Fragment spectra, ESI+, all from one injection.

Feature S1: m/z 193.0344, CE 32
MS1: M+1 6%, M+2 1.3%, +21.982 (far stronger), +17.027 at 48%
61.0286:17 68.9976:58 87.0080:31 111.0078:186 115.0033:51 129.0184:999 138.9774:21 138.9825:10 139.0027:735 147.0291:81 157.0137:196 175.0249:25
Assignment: C6H8O7, seen as [M+H]+. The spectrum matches Citric acid, O=C(O)CC(O)(CC(=O)O)C(=O)O (MSI level 2). Retention time: 1.2 min.
Assigned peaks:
- 68.9976 = C3HO2+ loss of C3H8O5
- 87.0080 = C3H3O3+ loss of C3H6O4
- 111.0078 = C5H3O3+ loss of CH6O4
- 115.0033 = C4H3O4+ loss of C2H6O3
- 129.0184 = C5H5O4+ loss of CH2O2 + H2O
- 147.0291 = C5H7O5+ loss of CH2O2
- 157.0137 = C6H5O5+ loss of 2 H2O

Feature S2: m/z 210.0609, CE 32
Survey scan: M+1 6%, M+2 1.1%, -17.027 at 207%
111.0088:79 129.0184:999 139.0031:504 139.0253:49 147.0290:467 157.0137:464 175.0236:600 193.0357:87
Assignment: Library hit: Citric acid; C6H8O7; [M+NH4]+; O=C(O)CC(O)(CC(=O)O)C(=O)O. Retention time: 1.2 min.
Assigned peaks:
- 129.0184 = C5H5O4+ loss of CH7NO3
- 147.0290 = C5H7O5+ loss of CH5NO2
- 157.0137 = C6H5O5+ loss of 2 H2O + NH3
- 175.0236 = C6H7O6+ loss of H2O + NH3

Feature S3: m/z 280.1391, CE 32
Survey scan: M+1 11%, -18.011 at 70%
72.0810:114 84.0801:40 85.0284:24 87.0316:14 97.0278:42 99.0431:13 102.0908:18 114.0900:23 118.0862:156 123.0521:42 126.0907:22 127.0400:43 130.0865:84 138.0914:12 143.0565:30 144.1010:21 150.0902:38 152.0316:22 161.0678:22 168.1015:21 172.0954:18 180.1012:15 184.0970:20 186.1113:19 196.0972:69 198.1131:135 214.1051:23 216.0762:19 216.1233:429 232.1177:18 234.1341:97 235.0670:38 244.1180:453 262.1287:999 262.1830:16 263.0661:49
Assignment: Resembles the [M+H]+ spectrum of a known compound (CC(C)CC(NC(C=O)C(O)C(O)C(O)CO)C(=O)O, m/z 294.1547); the precursor differs by -CH2. That gives C11H21NO7 ([M+H]+). Most simply one CH2 fewer (demethylated form or lower homolog), position undetermined. The scaffold is a hypothesis. Retention time: 1.2 min.
Assigned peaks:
- 72.0810 = C4H10N+
- 85.0284 = C4H5O2+ loss of C7H17NO5
- 97.0278 = C5H5O2+ loss of C6H17NO5
- 118.0862 = C5H12NO2+ loss of C6H10O5
- 126.0907 = C7H12NO+ loss of C4H10O6
- 127.0400 = C6H7O3+ loss of C5H15NO4
- 138.0914 = C8H12NO+ loss of C3H10O6
- 168.1015 = C9H14NO2+ loss of C2H8O5
- 180.1012 = C10H14NO2+ loss of CH8O5
- 184.0970 = C9H14NO3+ loss of C2H8O4
- 196.0972 = C10H14NO3+ loss of CH8O4
- 198.1131 = C10H16NO3+ loss of CH6O4
- 216.1233 = C10H18NO4+ loss of CH2O2 + H2O
- 234.1341 = C10H20NO5+ loss of CH2O2
- 244.1180 = C11H18NO5+ loss of 2 H2O
- 262.1287 = C11H20NO6+ loss of H2O

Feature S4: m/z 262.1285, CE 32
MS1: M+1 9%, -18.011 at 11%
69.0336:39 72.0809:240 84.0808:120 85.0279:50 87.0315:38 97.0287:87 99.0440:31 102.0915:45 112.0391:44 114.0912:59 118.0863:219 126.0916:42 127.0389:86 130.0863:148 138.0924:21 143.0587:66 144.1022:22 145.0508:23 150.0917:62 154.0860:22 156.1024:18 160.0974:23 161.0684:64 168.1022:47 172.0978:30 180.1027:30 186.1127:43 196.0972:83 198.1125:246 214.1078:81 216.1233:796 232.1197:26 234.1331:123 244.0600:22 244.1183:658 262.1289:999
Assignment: The ion is C11H20NO6+. Likely class: Carboxylic acids and derivatives. (p = 1.00). Retention time: 1.2 min.
Assigned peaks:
- 69.0336 = C4H5O+ loss of C7H15NO5
- 72.0809 = C4H10N+ loss of C7H10O6
- 84.0808 = C5H10N+ loss of C6H10O6
- 85.0279 = C4H5O2+ loss of C7H15NO4
- 97.0287 = C5H5O2+ loss of C6H15NO4
- 102.0915 = C5H12NO+ loss of C6H8O5
- 112.0391 = C5H6NO2+ loss of C6H14O4
- 114.0912 = C6H12NO+ loss of C5H8O5
- 118.0863 = C5H12NO2+ loss of C6H8O4
- 126.0916 = C7H12NO+ loss of C4H8O5
- 127.0389 = C6H7O3+ loss of C5H13NO3
- 130.0863 = C6H12NO2+ loss of C5H8O4
- 150.0917 = C9H12NO+ loss of C2H8O5
- 168.1022 = C9H14NO2+ loss of C2H6O4
- 186.1127 = C9H16NO3+ loss of C2H4O3
- 196.0972 = C10H14NO3+ loss of CH6O3
- 198.1125 = C10H16NO3+ loss of CH2O2 + H2O
- 214.1078 = C10H16NO4+ loss of CH4O2
- 216.1233 = C10H18NO4+ loss of CH2O2
- 234.1331 = C10H20NO5+ loss of CO
- 244.1183 = C11H18NO5+ loss of H2O
- 262.1289 = precursor

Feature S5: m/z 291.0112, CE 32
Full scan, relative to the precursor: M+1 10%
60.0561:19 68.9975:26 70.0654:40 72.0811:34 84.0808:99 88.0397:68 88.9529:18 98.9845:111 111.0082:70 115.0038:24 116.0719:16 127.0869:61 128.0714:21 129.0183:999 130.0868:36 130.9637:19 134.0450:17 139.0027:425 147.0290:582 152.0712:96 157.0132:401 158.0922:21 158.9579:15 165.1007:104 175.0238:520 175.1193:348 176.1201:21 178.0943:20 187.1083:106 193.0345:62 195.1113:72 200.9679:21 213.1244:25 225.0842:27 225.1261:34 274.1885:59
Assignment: Ion C6H12O11P+, likely [M+H]+ of C6H11O11P; structure open. (p = 0.98). Retention time: 1.2 min.
Assigned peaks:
- 98.9845 = H4O4P+ loss of C6H8O7
- 111.0082 = C5H3O3+ loss of CH9O8P
- 129.0183 = C5H5O4+ loss of CH7O7P
- 147.0290 = C5H7O5+ loss of CH5O6P
- 157.0132 = C6H5O5+ loss of H7O6P
- 193.0345 = C6H9O7+ loss of H3PO4

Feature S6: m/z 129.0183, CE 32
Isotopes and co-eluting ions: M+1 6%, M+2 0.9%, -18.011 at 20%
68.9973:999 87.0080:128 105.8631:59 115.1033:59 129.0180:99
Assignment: The ion is C5H5O4+. Possibly formed in the source. (p = 0.97). Retention time: 1.3 min.
Assigned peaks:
- 68.9973 = C3HO2+ loss of C2H4O2
- 87.0080 = C3H3O3+ loss of C2H2O
- 129.0180 = precursor

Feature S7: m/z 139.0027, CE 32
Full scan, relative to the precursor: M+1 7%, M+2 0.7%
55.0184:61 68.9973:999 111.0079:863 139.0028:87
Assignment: The ion is C6H3O4+. (p = 1.00). Retention time: 1.3 min.
Candidates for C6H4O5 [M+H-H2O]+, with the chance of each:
- 2-hydroxy-6-oxopyran-4-carboxylic acid, O=C(O)c1cc(O)oc(=O)c1, p=5%
- 4-hydroxy-6-oxopyran-3-carboxylic acid, O=C(O)c1coc(=O)cc1O, p=5%
- 4-hydroxy-6-oxopyran-2-carboxylic acid, O=C(O)c1cc(O)cc(=O)o1, p=4%
- none of these, p=86%
Assigned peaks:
- 55.0184 = C3H3O+ loss of C3O3
- 68.9973 = C3HO2+ loss of C3H2O2
- 111.0079 = C5H3O3+ loss of CO
- 139.0028 = precursor

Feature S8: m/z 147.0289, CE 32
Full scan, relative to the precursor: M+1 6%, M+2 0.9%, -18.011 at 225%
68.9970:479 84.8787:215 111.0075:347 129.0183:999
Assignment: The ion is C5H7O5+. Possibly formed in the source. (p = 1.00). Retention time: 1.3 min.
Assigned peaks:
- 68.9970 = C3HO2+ loss of C2H6O3
- 111.0075 = C5H3O3+ loss of 2 H2O
- 129.0183 = C5H5O4+ loss of H2O

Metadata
Source: Homo sapiens
MS platform: Thermo Q Exactive HF-X Orbitrap
Clinical group: low semen quality
Birth outcome: Not-live birth
Material: seminal plasma
Sample: chromatography: Reversed phase; Acquity UPLC HSS T3 C18 (100 x 2.1mm, 1.8um); seminal quality: LSQ
Project: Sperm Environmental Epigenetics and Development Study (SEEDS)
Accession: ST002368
